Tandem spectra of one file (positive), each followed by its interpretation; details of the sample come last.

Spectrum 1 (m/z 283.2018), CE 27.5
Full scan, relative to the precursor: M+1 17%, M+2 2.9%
58.0660 [6] = C3H8N+
89.0604 [27]
123.1173 [5] = C9H15+
126.0554 [8] = C6H8NO2+
133.0863 [9]
140.1437 [9] = C9H18N+
143.0818 [35] = C6H11N2O2+
183.1132 [77] = C9H15N2O2+
227.1392 [4] = C11H19N2O3+ (C4H8 lost)
283.2021 [100] = precursor
Interpretation: C15H27N2O3+; most likely C15H26N2O3 as [M+H]+. No structure assigned. Retention 47 s.
Candidates for C15H26N2O3 [M+H]+, with the chance of each: CC1(C)CC(O)CC(C)(C)N1CCN1C(=O)CCC1=O (in silico): 0.14; none of these: 0.86

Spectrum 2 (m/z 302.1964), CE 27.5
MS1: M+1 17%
58.0660 [49] = C3H8N+
62.0609 [13] = C2H8NO+
81.0705 [11] = C6H9+
84.0814 [8] = C5H10N+
102.0919 [97] = C5H12NO+
123.1172 [67] = C9H15+
140.1436 [9] = C9H18N+
168.1750 [7] = C11H22N+
202.1078 [12] = C9H16NO4+
302.1967 [100] = precursor
Interpretation: C15H28NO5+; most likely C15H27NO5 as [M+H]+. No structure assigned. Likely class: Fatty Acyls. Retention 48 s.
Candidates for C15H27NO5 [M+H]+, with the chance of each: CC1(C)CC(OC(=O)CCC(=O)OCCO)CC(C)(C)N1: 0.45; CC1(C)CC(OCCOC(=O)CCC(=O)O)CC(C)(C)N1 (in silico): 0.03; none of these: 0.52

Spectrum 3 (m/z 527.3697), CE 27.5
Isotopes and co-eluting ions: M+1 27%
84.0815 [4]
87.0447 [6] = C4H7O2+
102.0919 [100] = C5H12NO+
123.1172 [12] = C9H15+
144.1022 [60] = C7H14NO2+
170.1180 [3]
184.1700 [7] = C11H22NO+
226.1803 [6] = C13H24NO2+
302.1965 [10]
527.3701 [56] = precursor
Interpretation: C28H51N2O7+; most likely C28H50N2O7 as [M+H]+. No structure assigned. Retention 49 s.
Candidates for C28H50N2O7 [M+H]+, with the chance of each: CC(=O)OCCN1C(C)(C)CC(OC(=O)CCC(=O)OC2CC(C)(C)N(CCO)C(C)(C)C2)CC1(C)C (in silico): 0.13; none of these: 0.87

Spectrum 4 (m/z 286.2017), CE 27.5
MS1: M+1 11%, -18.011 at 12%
58.0660 [100] = C3H8N+
81.0706 [7] = C6H9+
84.0814 [7] = C5H10N+
123.1172 [31] = C9H15+
126.0553 [5] = C6H8NO2+
129.0549 [4] = C6H9O3+
140.1436 [17] = C9H18N+
144.1022 [4] = C7H14NO2+
186.1490 [5] = C10H20NO2+
286.2018 [77] = precursor
Interpretation: The ion is C15H28NO4+. Retention 50 s.

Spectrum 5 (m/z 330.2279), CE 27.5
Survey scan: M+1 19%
58.0660 [5] = C3H8N+
62.0609 [7] = C2H8NO+
81.0706 [4] = C6H9+
102.0919 [100] = C5H12NO+
123.1172 [23] = C9H15+
128.1073 [5] = C7H14NO+
140.1436 [6] = C9H18N+
190.1077 [6] = C8H16NO4+
230.1390 [22] = C11H20NO4+
330.2278 [51] = precursor
Interpretation: C17H32NO5+; most likely C17H31NO5 as [M+H]+. No structure assigned. Likely class: Fatty Acyls. Retention 50 s.
Candidates for C17H31NO5 [M+H]+, with the chance of each: CCOC(=O)CCC(=O)OC1CC(C)(C)N(CCO)C(C)(C)C1 (in silico): 0.20; CCOC(=O)CCC(=O)OC(C)N1C(C)(C)CC(O)CC1(C)C: 0.03; none of these: 0.77

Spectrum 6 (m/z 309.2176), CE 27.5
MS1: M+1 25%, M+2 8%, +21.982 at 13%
59.0500 [6] = C3H7O+
81.0706 [13] = C6H9+
95.0861 [3]
123.1172 [35] = C9H15+
126.0553 [3]
166.1593 [2]
187.1081 [44] = C8H15N2O3+
227.1394 [100] = C11H19N2O3+ (C6H10 lost)
253.1548 [7] = C13H21N2O3+ (C4H8 lost)
309.2177 [20] = precursor
Interpretation: Ion formula probably C17H29N2O3+. This ion alone may not settle the call. Retention 51 s.

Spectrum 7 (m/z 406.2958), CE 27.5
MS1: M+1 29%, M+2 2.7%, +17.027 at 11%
62.0609 [5] = C2H8NO+
87.0447 [4] = C4H7O2+
102.0919 [31] = C5H12NO+
123.1172 [10] = C9H15+
163.1120 [5] = C11H15O+
210.1127 [5] = C11H16NO3+
249.1488 [8] = C15H21O3+
266.1754 [21] = C15H24NO3+
306.2068 [73] = C18H28NO3+
406.2959 [100] = precursor
Interpretation: The ion is C24H40NO4+. Retention 51 s.

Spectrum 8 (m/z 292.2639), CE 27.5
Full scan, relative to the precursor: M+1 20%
74.0972 [7] = C4H12N+
219.1747 [100] = C15H23O+ (C4H11N lost)
Interpretation: The ion is C19H34NO+. Retention 54 s.

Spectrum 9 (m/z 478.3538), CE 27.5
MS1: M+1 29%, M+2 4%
62.0609 [3]
102.0919 [47] = C5H12NO+
123.1172 [7] = C9H15+
128.1073 [3]
184.1699 [7] = C11H22NO+
221.1173 [5] = C13H17O3+
321.2065 [3] = C19H29O4+
338.2331 [24] = C19H32NO4+
378.2645 [82] = C22H36NO4+
478.3538 [100] = precursor
Interpretation: Formula only (level 4): ion C28H48NO5+; adduct uncertain. Retention 57 s.

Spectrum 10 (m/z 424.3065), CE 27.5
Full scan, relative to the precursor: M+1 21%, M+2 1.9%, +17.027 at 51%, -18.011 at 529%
58.0660 [6] = C3H8N+
62.0609 [5] = C2H8NO+
81.0706 [7] = C6H9+
102.0919 [100] = C5H12NO+
123.1172 [29] = C9H15+
128.1073 [4]
184.1699 [5] = C11H22NO+
202.1078 [3]
324.2173 [12] = C18H30NO4+
424.3062 [23] = precursor
Interpretation: The ion is C24H42NO5+. Retention 57 s.

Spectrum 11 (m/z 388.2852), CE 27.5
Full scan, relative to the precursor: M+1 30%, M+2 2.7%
87.0448 [2]
102.0919 [6] = C5H12NO+
123.1172 [2]
163.1120 [3]
249.1491 [4] = C15H21O3+
306.2070 [100] = C18H28NO3+ (C6H10 lost)
388.2853 [5] = precursor
Interpretation: Ion formula probably C24H38NO3+. Retention 57 s.

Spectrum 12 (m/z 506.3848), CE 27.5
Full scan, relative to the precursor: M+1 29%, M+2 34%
62.0609 [4] = C2H8NO+
102.0919 [26] = C5H12NO+
123.1172 [6] = C9H15+
219.1746 [7] = C15H23O+
266.1754 [3] = C15H24NO3+
310.2017 [9] = C17H28NO4+
362.2694 [12] = C22H36NO3+
366.2644 [9] = C21H36NO4+
406.2959 [33] = C24H40NO4+
506.3858 [100] = precursor
Interpretation: Ion formula probably C30H52NO5+. Retention 59 s.

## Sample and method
Sample origin: Homo sapiens
MS platform: Thermo Q Exactive Orbitrap
Extract: acetonitrile phase (polar lipids)
Clinical group: healthy
Material: adipose tissue
Sample: chromatography: Reversed phase; Thermo Accucore C18 (150 x 2.1mm,2.6um); extraction phase: ACN; sample source: Abdominal WAT
Study: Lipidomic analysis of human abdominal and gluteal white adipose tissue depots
